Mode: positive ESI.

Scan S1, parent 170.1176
  picco 79.0545 int. 55 [C6H7+]
  picco 81.0701 int. 13 [C6H9+]
  picco 83.0857 int. 6 [C6H11+]
  picco 91.0543 int. 13 [C7H7+]
  picco 93.0700 int. 83 [C7H9+]
  picco 95.0492 int. 4 [C6H7O+]
  picco 97.1013 int. 11 [C7H13+]
  picco 107.0856 int. 79 [C8H11+]
  picco 109.0649 int. 16 [C7H9O+]
  picco 109.1013 int. 7 [C8H13+]
  picco 110.0965 int. 9 [C7H12N+]
  picco 111.0805 int. 22 [C7H11O+]
  picco 117.0700 int. 16 [C9H9+]
  picco 125.0962 int. 44 [C8H13O+]
  picco 135.0805 int. 100 [C9H11O+]
  picco 152.1071 int. 14 [C9H14NO+]
  picco 153.0912 int. 31 [C9H13O2+]
  picco 170.1177 int. 18 [precursor]
-> The ion is C9H16NO2+. (p = 1.00). Retention 645 s.

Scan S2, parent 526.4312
  picco 85.1013 int. 4
  picco 87.0442 int. 4
  picco 89.0598 int. 100
  picco 107.0704 int. 1
  picco 111.1169 int. 1
  picco 117.0910 int. 1
  picco 131.0704 int. 1
  picco 133.0860 int. 70
  picco 177.1123 int. 14
  picco 195.1226 int. 1
  picco 221.1381 int. 2
  picco 239.1490 int. 3
  picco 283.1753 int. 4 [C12H27O7+]
  picco 327.2017 int. 34 [C14H31O8+]
-> Likely formula C27H56O8 ([M+NH4]+, ion C27H60NO8+). Class: Organooxygen compounds. (p = 0.99). Retention 666 s.
Structure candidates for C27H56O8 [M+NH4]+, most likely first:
  CCCCCCCCCCCCCOCCOCCOCCOCCOCCOCCOCCO: 19%
  CCCCCCCCCCCC(C)OCCOCCOCCOCCOCCOCCOCCO (in silico): 10%
  something else: 71%

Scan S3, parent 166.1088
  picco 83.0605 int. 2
  picco 84.0558 int. 1
  picco 107.0603 int. 2
  picco 123.0916 int. 2
  picco 124.0871 int. 20 [C6H10N3+]
  picco 125.0823 int. 100 [C5H9N4+]
  picco 148.0867 int. 1
  picco 149.0820 int. 16 [C7H9N4+]
  picco 166.1090 int. 30 [precursor]
-> The ion is C7H12N5+. (p = 1.00). Retention 676 s.

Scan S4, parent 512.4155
  picco 85.0650 int. 4 [C5H9O+]
  picco 85.1013 int. 8 [C6H13+]
  picco 87.0442 int. 4 [C4H7O2+]
  picco 89.0599 int. 100 [C4H9O2+]
  picco 93.0702 int. 4 [C7H9+]
  picco 95.0857 int. 5 [C7H11+]
  picco 105.0701 int. 5 [C8H9+]
  picco 107.0856 int. 8 [C8H11+]
  picco 109.1012 int. 4 [C8H13+]
  picco 121.1014 int. 6 [C9H13+]
  picco 133.0861 int. 77 [C6H13O3+]
  picco 135.0807 int. 5 [C9H11O+]
  picco 149.0965 int. 6 [C10H13O+]
  picco 167.1071 int. 4 [C10H15O2+]
  picco 177.1125 int. 18 [C8H17O4+]
  picco 239.1491 int. 4
  picco 249.0120 int. 5
  picco 327.2016 int. 42 [C14H31O8+]
-> Likely formula C26H54O8 ([M+NH4]+, ion C26H58NO8+). Class: Organooxygen compounds. (p = 0.92). Retention 655 s.
Structure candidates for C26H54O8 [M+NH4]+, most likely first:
  Dodecylheptaglycol, CCCCCCCCCCCCOCCOCCOCCOCCOCCOCCOCCO: 30%
  CCCCCCCCCCC(C)OCCOCCOCCOCCOCCOCCOCCO (in silico): 5%
  something else: 65%

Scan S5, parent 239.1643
  picco 81.0701 int. 32 [C6H9+]
  picco 93.0700 int. 27 [C7H9+]
  picco 95.0856 int. 39 [C7H11+]
  picco 105.0336 int. 100 [C7H5O+]
  picco 105.0699 int. 36 [C8H9+]
  picco 109.0649 int. 26 [C7H9O+]
  picco 119.0856 int. 44 [C9H11+]
  picco 123.0805 int. 31 [C8H11O+]
  picco 133.1013 int. 27 [C10H13+]
  picco 147.1171 int. 57 [C11H15+]
  picco 161.1328 int. 33 [C12H17+]
  picco 163.0755 int. 86
  picco 165.0911 int. 29 [C10H13O2+]
  picco 189.1276 int. 39 [C13H17O+]
  picco 193.1221 int. 50 [C12H17O2+]
  picco 207.1382 int. 49 [C13H19O2+]
  picco 221.1167 int. 45
  picco 239.1651 int. 45 [precursor]
-> The ion is C14H23O3+. (p = 1.00). Retention 599 s.

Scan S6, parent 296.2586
  picco 81.0701 int. 35 [C6H9+]
  picco 93.0699 int. 11 [C7H9+]
  picco 95.0856 int. 32 [C7H11+]
  picco 107.0855 int. 11 [C8H11+]
  picco 109.1012 int. 50 [C8H13+]
  picco 119.0856 int. 20 [C9H11+]
  picco 121.1012 int. 9 [C9H13+]
  picco 123.1169 int. 14 [C9H15+]
  picco 127.1118 int. 100 [C8H15O+]
  picco 135.1168 int. 43 [C10H15+]
  picco 137.0961 int. 10 [C9H13O+]
  picco 153.1275 int. 21 [C10H17O+]
  picco 169.1224 int. 60 [C10H17O2+]
  picco 170.1540 int. 9 [C10H20NO+]
  picco 243.2109 int. 7 [C18H27+]
  picco 261.2215 int. 18 [C18H29O+]
  picco 279.2321 int. 97 [C18H31O2+]
  picco 296.2592 int. 28 [precursor]
-> The ion is C18H34NO2+. (p = 0.98). Retention 617 s.

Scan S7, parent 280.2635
  picco 81.0701 int. 63 [C6H9+]
  picco 83.0857 int. 28 [C6H11+]
  picco 91.0543 int. 23 [C7H7+]
  picco 93.0700 int. 20 [C7H9+]
  picco 95.0856 int. 76 [C7H11+]
  picco 97.1012 int. 25 [C7H13+]
  picco 109.1013 int. 100 [C8H13+]
  picco 119.0857 int. 35 [C9H11+]
  picco 121.1011 int. 22 [C9H13+]
  picco 123.1168 int. 25 [C9H15+]
  picco 133.1013 int. 32 [C10H13+]
  picco 137.0961 int. 66 [C9H13O+]
  picco 147.1168 int. 21 [C11H15+]
  picco 149.1324 int. 16 [C11H17+]
  picco 161.1326 int. 17
  picco 245.2263 int. 52 [C18H29+]
  picco 263.2372 int. 51 [C18H31O+]
  picco 280.2626 int. 39 [precursor]
-> The ion is C18H34NO+. Class: Fatty Acyls. (p = 1.00). Retention 629 s.

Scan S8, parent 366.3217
  picco 83.0857 int. 3
  picco 85.1014 int. 33 [C6H13+]
  picco 87.0441 int. 3
  picco 89.0598 int. 100
  picco 97.1014 int. 3
  picco 99.1169 int. 3
  picco 103.0755 int. 1
  picco 107.0704 int. 5 [C4H11O3+]
  picco 111.1170 int. 2
  picco 133.0290 int. 2
  picco 133.0860 int. 40
  picco 151.0968 int. 7 [C6H15O4+]
  picco 177.1125 int. 8
  picco 195.1228 int. 39 [C8H19O5+]
  picco 243.2321 int. 5
  picco 321.1525 int. 2
  picco 349.2955 int. 38 [C19H41O5+]
  picco 366.3166 int. 23
-> Likely formula C19H40O5 ([M+NH4]+, ion C19H44NO5+). Class: Organooxygen compounds. (p = 0.98). Retention 645 s.
Structure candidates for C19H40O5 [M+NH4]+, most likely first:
  2-[2-[2-(2-undecoxyethoxy)ethoxy]ethoxy]ethanol, CCCCCCCCCCCOCCOCCOCCOCCO: 49%
  something else: 51%

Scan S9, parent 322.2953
  picco 83.0857 int. 6 [C6H11+]
  picco 85.1013 int. 31 [C6H13+]
  picco 87.0442 int. 7 [C4H7O2+]
  picco 87.0806 int. 1
  picco 89.0598 int. 100
  picco 97.1012 int. 2
  picco 99.1168 int. 1
  picco 103.0754 int. 2
  picco 107.0703 int. 2
  picco 129.0911 int. 1
  picco 131.1067 int. 14 [C7H15O2+]
  picco 141.1637 int. 1
  picco 147.1016 int. 6 [C7H15O3+]
  picco 165.1122 int. 3
  picco 229.2163 int. 12 [C14H29O2+]
  picco 287.2582 int. 6 [C17H35O3+]
  picco 305.2689 int. 10 [C17H37O4+]
-> Likely formula C17H36O4 ([M+NH4]+, ion C17H40NO4+). Class: Organooxygen compounds. (p = 0.99). Retention 640 s.
Structure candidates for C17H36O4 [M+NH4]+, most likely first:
  CCCCCCCCCCOCCOCCOCC(C)O (in silico): 16%
  something else: 84%

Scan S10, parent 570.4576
  picco 81.0700 int. 5 [C6H9+]
  picco 87.0441 int. 5 [C4H7O2+]
  picco 89.0598 int. 100 [C4H9O2+]
  picco 95.0855 int. 7 [C7H11+]
  picco 109.1013 int. 5 [C8H13+]
  picco 121.1012 int. 5 [C9H13+]
  picco 133.0860 int. 71 [C6H13O3+]
  picco 177.1120 int. 20 [C8H17O4+]
  picco 182.1541 int. 35 [C11H20NO+]
  picco 183.1570 int. 15
  picco 200.1647 int. 63 [C11H22NO2+]
  picco 201.1680 int. 30
  picco 225.1595 int. 5
  picco 229.1807 int. 5 [C13H25O3+]
  picco 243.1703 int. 6
  picco 371.2282 int. 23 [C16H35O9+]
  picco 447.4032 int. 10
  picco 465.4144 int. 6
-> The ion is C29H64NO9+. (p = 0.98). Retention 671 s.

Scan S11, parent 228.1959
  picco 81.0701 int. 45 [C6H9+]
  picco 83.0857 int. 36 [C6H11+]
  picco 93.0700 int. 16 [C7H9+]
  picco 95.0856 int. 100 [C7H11+]
  picco 97.0649 int. 11 [C6H9O+]
  picco 97.1013 int. 28 [C7H13+]
  picco 105.0701 int. 9 [C8H9+]
  picco 107.0856 int. 9 [C8H11+]
  picco 109.1012 int. 65 [C8H13+]
  picco 111.0805 int. 13 [C7H11O+]
  picco 119.0856 int. 20 [C9H11+]
  picco 133.1012 int. 26 [C10H13+]
  picco 147.1169 int. 15 [C11H15+]
  picco 151.1483 int. 12 [C11H19+]
  picco 175.1483 int. 83 [C13H19+]
  picco 193.1589 int. 34 [C13H21O+]
  picco 211.1699 int. 10 [C13H23O2+]
  picco 228.1963 int. 15 [precursor]
-> The ion is C13H26NO2+. Class: Fatty Acyls. (p = 1.00). Retention 685 s.

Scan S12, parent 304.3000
  picco 81.0702 int. 1
  picco 91.0543 int. 41 [C7H7+]
  picco 95.0858 int. 1
  picco 99.0443 int. 2
  picco 109.1011 int. 1
  picco 113.0600 int. 1
  picco 122.0811 int. 1
  picco 167.0855 int. 2
  picco 206.1904 int. 1
  picco 212.2374 int. 24 [C14H30N+]
  picco 227.1437 int. 1
  picco 256.2644 int. 1
  picco 268.2998 int. 2
  picco 269.1545 int. 1
  picco 286.2186 int. 1
  picco 287.1647 int. 2
  picco 287.2014 int. 1
  picco 304.3005 int. 100 [precursor]
-> [M]+ of C21H38N: Benzododecinium, CCCCCCCCCCCC[N+](C)(C)Cc1ccccc1, or an isomer much like it. Class: Benzene and substituted derivatives. (p = 0.95). Retention 600 s.
Structure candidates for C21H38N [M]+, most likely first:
  Benzododecinium, CCCCCCCCCCCC[N+](C)(C)Cc1ccccc1: 95%
  something else: 5%

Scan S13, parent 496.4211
  picco 85.1015 int. 1
  picco 87.0442 int. 2
  picco 89.0598 int. 100
  picco 107.0703 int. 1
  picco 133.0860 int. 62
  picco 151.0966 int. 2
  picco 177.1123 int. 15
  picco 195.1230 int. 4
  picco 239.1490 int. 3
  picco 283.1754 int. 48 [C12H27O7+]
-> Likely formula C26H54O7 ([M+NH4]+, ion C26H58NO7+). Class: Organooxygen compounds. (p = 0.92). Retention 679 s.
Structure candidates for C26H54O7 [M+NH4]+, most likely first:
  3,6,9,12,15,18-Hexaoxadotriacontan-1-ol, CCCCCCCCCCCCCCOCCOCCOCCOCCOCCOCCO: 30%
  CCCCCCCCCCCCC(C)OCCOCCOCCOCCOCCOCCO (in silico): 7%
  something else: 63%

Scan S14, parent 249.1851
  picco 95.0855 int. 8 [C7H11+]
  picco 107.0855 int. 10 [C8H11+]
  picco 121.1011 int. 7 [C9H13+]
  picco 133.1011 int. 12 [C10H13+]
  picco 147.1168 int. 12 [C11H15+]
  picco 161.1325 int. 9 [C12H17+]
  picco 163.1481 int. 17 [C12H19+]
  picco 165.1273 int. 7 [C11H17O+]
  picco 171.1168 int. 8 [C13H15+]
  picco 173.1325 int. 12 [C13H17+]
  picco 177.1637 int. 9 [C13H21+]
  picco 189.1637 int. 12 [C14H21+]
  picco 203.1794 int. 16 [C15H23+]
  picco 207.1743 int. 10 [C14H23O+]
  picco 213.1637 int. 43 [C16H21+]
  picco 221.1900 int. 8 [C15H25O+]
  picco 231.1743 int. 24 [C16H23O+]
  picco 249.1848 int. 100 [precursor]
-> Likely formula C16H24O2 ([M+H]+, ion C16H25O2+). (p = 0.77). Retention 599 s.

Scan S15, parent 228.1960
  picco 81.0701 int. 49 [C6H9+]
  picco 83.0857 int. 37 [C6H11+]
  picco 93.0700 int. 12 [C7H9+]
  picco 95.0856 int. 100 [C7H11+]
  picco 97.1013 int. 25 [C7H13+]
  picco 100.1121 int. 15 [C6H14N+]
  picco 101.1155 int. 17
  picco 109.1013 int. 68 [C8H13+]
  picco 111.0807 int. 11 [C7H11O+]
  picco 119.0858 int. 21 [C9H11+]
  picco 133.1014 int. 27 [C10H13+]
  picco 147.1168 int. 12 [C11H15+]
  picco 151.1485 int. 11 [C11H19+]
  picco 175.1484 int. 79 [C13H19+]
  picco 187.0985 int. 15
  picco 193.1586 int. 34 [C13H21O+]
  picco 211.1697 int. 12 [C13H23O2+]
  picco 228.1966 int. 16 [precursor]
-> The ion is C13H26NO2+. Class: Fatty Acyls. (p = 1.00). Retention 678 s.

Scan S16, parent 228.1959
  picco 81.0701 int. 42 [C6H9+]
  picco 83.0857 int. 34 [C6H11+]
  picco 93.0699 int. 15 [C7H9+]
  picco 95.0855 int. 100 [C7H11+]
  picco 97.1013 int. 30 [C7H13+]
  picco 100.1121 int. 10 [C6H14N+]
  picco 109.1013 int. 64 [C8H13+]
  picco 111.0805 int. 11 [C7H11O+]
  picco 119.0856 int. 20 [C9H11+]
  picco 133.1013 int. 26 [C10H13+]
  picco 135.1169 int. 10 [C10H15+]
  picco 137.0963 int. 10
  picco 147.1169 int. 17 [C11H15+]
  picco 151.1481 int. 11 [C11H19+]
  picco 175.1482 int. 86 [C13H19+]
  picco 193.1588 int. 31 [C13H21O+]
  picco 211.1695 int. 11 [C13H23O2+]
  picco 228.1966 int. 18 [precursor]
-> The ion is C13H26NO2+. Class: Fatty Acyls. (p = 1.00). Retention 600 s.

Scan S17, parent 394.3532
  picco 81.0701 int. 4
  picco 83.0857 int. 4
  picco 85.0649 int. 6 [C5H9O+]
  picco 85.1013 int. 39 [C6H13+]
  picco 89.0598 int. 100
  picco 95.0492 int. 11 [C6H7O+]
  picco 107.0704 int. 6 [C4H11O3+]
  picco 112.0758 int. 21
  picco 113.0597 int. 10 [C6H9O2+]
  picco 130.0864 int. 19
  picco 133.0860 int. 54
  picco 149.0234 int. 5
  picco 151.0964 int. 9 [C6H15O4+]
  picco 177.1125 int. 14
  picco 195.1228 int. 95 [C8H19O5+]
  picco 222.1578 int. 4
  picco 377.3265 int. 67 [C21H45O5+]
  picco 394.3483 int. 44 [precursor]
-> The ion is C21H48NO5+. Class: Organooxygen compounds. (p = 1.00). Retention 657 s.

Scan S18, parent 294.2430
  picco 81.0701 int. 44 [C6H9+]
  picco 93.0700 int. 37 [C7H9+]
  picco 95.0856 int. 53 [C7H11+]
  picco 99.0805 int. 100 [C6H11O+]
  picco 107.0856 int. 24 [C8H11+]
  picco 119.0856 int. 31 [C9H11+]
  picco 121.1012 int. 32 [C9H13+]
  picco 133.1012 int. 32 [C10H13+]
  picco 135.1169 int. 32 [C10H15+]
  picco 145.1013 int. 33 [C11H13+]
  picco 151.1118 int. 78 [C10H15O+]
  picco 161.1326 int. 87 [C12H17+]
  picco 163.1119 int. 40 [C11H15O+]
  picco 179.1431 int. 74 [C12H19O+]
  picco 196.1697 int. 70 [C12H22NO+]
  picco 241.1953 int. 31 [C18H25+]
  picco 259.2059 int. 50 [C18H27O+]
  picco 277.2163 int. 49 [C18H29O2+]
-> The ion is C18H32NO2+. (p = 0.99). Retention 603 s.

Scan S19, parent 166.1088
  picco 83.0606 int. 2
  picco 84.0557 int. 1
  picco 107.0605 int. 2
  picco 123.0917 int. 1
  picco 124.0871 int. 27 [C6H10N3+]
  picco 125.0823 int. 100 [C5H9N4+]
  picco 148.0868 int. 1
  picco 149.0821 int. 17 [C7H9N4+]
  picco 166.1091 int. 29 [precursor]
-> The ion is C7H12N5+. (p = 1.00). Retention 683 s.

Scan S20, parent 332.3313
  picco 81.0701 int. 2 [C6H9+]
  picco 85.0650 int. 1
  picco 91.0543 int. 37 [C7H7+]
  picco 95.0855 int. 2 [C7H11+]
  picco 107.0855 int. 1
  picco 109.1013 int. 1
  picco 111.0441 int. 4
  picco 113.0597 int. 2
  picco 115.0755 int. 2
  picco 129.0547 int. 3
  picco 135.1169 int. 2 [C10H15+]
  picco 143.0705 int. 2
  picco 153.1275 int. 3
  picco 161.0811 int. 1
  picco 171.1382 int. 2
  picco 240.2687 int. 24 [C16H34N+]
  picco 283.1911 int. 2
  picco 332.3315 int. 100 [precursor]
-> [M]+ of C23H42N: Benzyl-dimethyl-tetradecylammonium, CCCCCCCCCCCCCC[N+](C)(C)Cc1ccccc1, or an isomer much like it. Class: Benzene and substituted derivatives. (p = 0.91). Retention 615 s.
Structure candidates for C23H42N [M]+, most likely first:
  Benzyl-dimethyl-tetradecylammonium, CCCCCCCCCCCCCC[N+](C)(C)Cc1ccccc1: 91%
  something else: 9%

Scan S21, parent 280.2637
  picco 81.0702 int. 100 [C6H9+]
  picco 83.0857 int. 47 [C6H11+]
  picco 93.0700 int. 23 [C7H9+]
  picco 95.0856 int. 96 [C7H11+]
  picco 97.1013 int. 42 [C7H13+]
  picco 107.0858 int. 28 [C8H11+]
  picco 109.1013 int. 75 [C8H13+]
  picco 119.0854 int. 26 [C9H11+]
  picco 121.1013 int. 29 [C9H13+]
  picco 123.1168 int. 34 [C9H15+]
  picco 133.1013 int. 39 [C10H13+]
  picco 135.1170 int. 24 [C10H15+]
  picco 147.1168 int. 25 [C11H15+]
  picco 149.1328 int. 20 [C11H17+]
  picco 161.1327 int. 23
  picco 245.2265 int. 72 [C18H29+]
  picco 263.2375 int. 62 [C18H31O+]
  picco 280.2636 int. 51 [precursor]
-> The ion is C18H34NO+. Class: Fatty Acyls. (p = 0.99). Retention 677 s.

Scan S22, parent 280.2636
  picco 81.0701 int. 93 [C6H9+]
  picco 83.0857 int. 46 [C6H11+]
  picco 93.0700 int. 25 [C7H9+]
  picco 95.0856 int. 100 [C7H11+]
  picco 97.1012 int. 36 [C7H13+]
  picco 105.0699 int. 19 [C8H9+]
  picco 107.0856 int. 24 [C8H11+]
  picco 109.1013 int. 69 [C8H13+]
  picco 119.0856 int. 26 [C9H11+]
  picco 121.1012 int. 30 [C9H13+]
  picco 123.1168 int. 32 [C9H15+]
  picco 133.1012 int. 37 [C10H13+]
  picco 135.1168 int. 22 [C10H15+]
  picco 147.1169 int. 27 [C11H15+]
  picco 161.1326 int. 24
  picco 245.2265 int. 60 [C18H29+]
  picco 263.2371 int. 52 [C18H31O+]
  picco 280.2636 int. 34 [precursor]
-> The ion is C18H34NO+. Class: Fatty Acyls. (p = 0.99). Retention 670 s.

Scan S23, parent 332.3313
  picco 81.0700 int. 1
  picco 91.0543 int. 31 [C7H7+]
  picco 93.0699 int. 1
  picco 95.0857 int. 1 [C7H11+]
  picco 98.0966 int. 1 [C6H12N+]
  picco 107.0857 int. 1
  picco 109.1013 int. 1
  picco 114.0914 int. 1
  picco 119.0858 int. 1
  picco 126.0914 int. 3
  picco 135.1172 int. 1
  picco 136.1125 int. 1
  picco 149.0602 int. 1
  picco 219.1745 int. 7
  picco 240.2688 int. 19 [C16H34N+]
  picco 297.1858 int. 1
  picco 315.1966 int. 1
  picco 332.3317 int. 100 [precursor]
-> [M]+ of C23H42N: Benzyl-dimethyl-tetradecylammonium, CCCCCCCCCCCCCC[N+](C)(C)Cc1ccccc1, or an isomer much like it. Class: Benzene and substituted derivatives. (p = 0.93). Retention 622 s.
Structure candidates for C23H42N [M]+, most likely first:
  Benzyl-dimethyl-tetradecylammonium, CCCCCCCCCCCCCC[N+](C)(C)Cc1ccccc1: 93%
  something else: 7%

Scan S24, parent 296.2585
  picco 79.0545 int. 24 [C6H7+]
  picco 81.0701 int. 85 [C6H9+]
  picco 83.0858 int. 39 [C6H11+]
  picco 93.0700 int. 42 [C7H9+]
  picco 95.0856 int. 91 [C7H11+]
  picco 107.0855 int. 47 [C8H11+]
  picco 109.1013 int. 52 [C8H13+]
  picco 121.1012 int. 65 [C9H13+]
  picco 123.1170 int. 27 [C9H15+]
  picco 135.1169 int. 63 [C10H15+]
  picco 141.1273 int. 20 [C9H17O+]
  picco 149.1327 int. 24 [C11H17+]
  picco 153.1274 int. 36 [C10H17O+]
  picco 233.2267 int. 43 [C17H29+]
  picco 243.2113 int. 25 [C18H27+]
  picco 261.2217 int. 39 [C18H29O+]
  picco 279.2319 int. 100 [C18H31O2+]
  picco 296.2609 int. 21 [precursor]
-> The ion is C18H34NO2+. (p = 1.00). Retention 629 s.

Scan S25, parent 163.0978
  picco 81.0449 int. 36 [C4H5N2+]
  picco 82.0527 int. 38
  picco 83.0607 int. 1
  picco 95.0605 int. 12 [C5H7N2+]
  picco 97.0761 int. 11 [C5H9N2+]
  picco 98.0713 int. 4
  picco 105.0337 int. 4
  picco 105.0448 int. 1
  picco 107.0604 int. 1
  picco 110.0715 int. 3
  picco 120.0555 int. 2
  picco 121.0761 int. 4 [C7H9N2+]
  picco 122.0714 int. 100 [C6H8N3+]
  picco 123.0792 int. 39 [C6H9N3+•]
  picco 136.0871 int. 28 [C7H10N3+]
  picco 140.0819 int. 24
  picco 146.0714 int. 4
  picco 163.0980 int. 98 [precursor]
-> The ion is C8H11N4+. (p = 1.00). Retention 668 s.

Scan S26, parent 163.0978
  picco 81.0449 int. 38 [C4H5N2+]
  picco 82.0527 int. 39
  picco 95.0605 int. 12 [C5H7N2+]
  picco 97.0761 int. 12 [C5H9N2+]
  picco 98.0713 int. 4 [C4H8N3+]
  picco 105.0338 int. 2
  picco 105.0448 int. 2
  picco 107.0606 int. 1
  picco 110.0716 int. 3
  picco 120.0559 int. 2
  picco 121.0760 int. 4 [C7H9N2+]
  picco 122.0714 int. 98 [C6H8N3+]
  picco 123.0791 int. 39 [C6H9N3+•]
  picco 134.0715 int. 1
  picco 136.0870 int. 31 [C7H10N3+]
  picco 140.0819 int. 23
  picco 146.0714 int. 3
  picco 163.0979 int. 100 [precursor]
-> The ion is C8H11N4+. (p = 1.00). Retention 687 s.

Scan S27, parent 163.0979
  picco 81.0449 int. 38 [C4H5N2+]
  picco 82.0527 int. 39
  picco 83.0605 int. 1
  picco 95.0605 int. 11 [C5H7N2+]
  picco 97.0761 int. 12 [C5H9N2+]
  picco 98.0715 int. 4
  picco 105.0336 int. 3
  picco 105.0449 int. 1
  picco 107.0606 int. 1
  picco 110.0713 int. 2
  picco 120.0557 int. 1
  picco 121.0762 int. 3
  picco 122.0714 int. 100 [C6H8N3+]
  picco 123.0791 int. 40 [C6H9N3+•]
  picco 136.0870 int. 31 [C7H10N3+]
  picco 140.0819 int. 23
  picco 146.0712 int. 2
  picco 163.0980 int. 95 [precursor]
-> The ion is C8H11N4+. (p = 1.00). Retention 675 s.

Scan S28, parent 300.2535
  picco 81.0700 int. 13 [C6H9+]
  picco 93.0699 int. 7 [C7H9+]
  picco 95.0855 int. 9 [C7H11+]
  picco 97.0648 int. 7 [C6H9O+]
  picco 97.1012 int. 11 [C7H13+]
  picco 109.1012 int. 58 [C8H13+]
  picco 111.1168 int. 12 [C8H15+]
  picco 121.1012 int. 15 [C9H13+]
  picco 127.1117 int. 94 [C8H15O+]
  picco 137.0961 int. 5 [C9H13O+]
  picco 139.1117 int. 52 [C9H15O+]
  picco 155.1067 int. 28 [C9H15O2+]
  picco 156.1384 int. 100 [C9H18NO+]
  picco 172.1332 int. 41 [C9H18NO2+]
  picco 173.1173 int. 40 [C9H17O3+]
  picco 174.1489 int. 11 [C9H20NO2+]
  picco 283.2269 int. 22 [C17H31O3+]
  picco 300.2523 int. 17 [precursor]
-> The ion is C17H34NO3+. (p = 0.99). Retention 605 s.

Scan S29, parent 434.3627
  picco 81.0701 int. 17 [C6H9+]
  picco 85.0651 int. 14 [C5H9O+]
  picco 85.1016 int. 8 [C6H13+]
  picco 93.0702 int. 8 [C7H9+]
  picco 95.0854 int. 17 [C7H11+]
  picco 99.0447 int. 6 [C5H7O2+]
  picco 105.0705 int. 7 [C8H9+]
  picco 109.1012 int. 31 [C8H13+]
  picco 111.1170 int. 10 [C8H15+]
  picco 119.0861 int. 8 [C9H11+]
  picco 121.1013 int. 7 [C9H13+]
  picco 147.1171 int. 7 [C11H15+]
  picco 154.1227 int. 81 [C9H16NO+]
  picco 172.1332 int. 100 [C9H18NO2+]
  picco 199.1332 int. 18 [C11H19O3+]
  picco 200.2023 int. 6
  picco 398.3438 int. 8
  picco 416.3523 int. 13 [C27H46NO2+]
-> The ion is C27H48NO3+. (p = 0.99). Retention 677 s.

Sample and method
Source given for the study: environmental samples
Instrument: Q Exactive
Preparation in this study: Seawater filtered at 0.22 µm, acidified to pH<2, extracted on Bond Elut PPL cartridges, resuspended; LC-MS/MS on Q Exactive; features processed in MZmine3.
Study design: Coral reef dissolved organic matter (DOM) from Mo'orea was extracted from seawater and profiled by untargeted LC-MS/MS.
Sample metadata: setting: coral reef, Mo'orea; material: seawater DOM (PPL extract); method: Q Exactive LC-MS/MS, PPL extract
Data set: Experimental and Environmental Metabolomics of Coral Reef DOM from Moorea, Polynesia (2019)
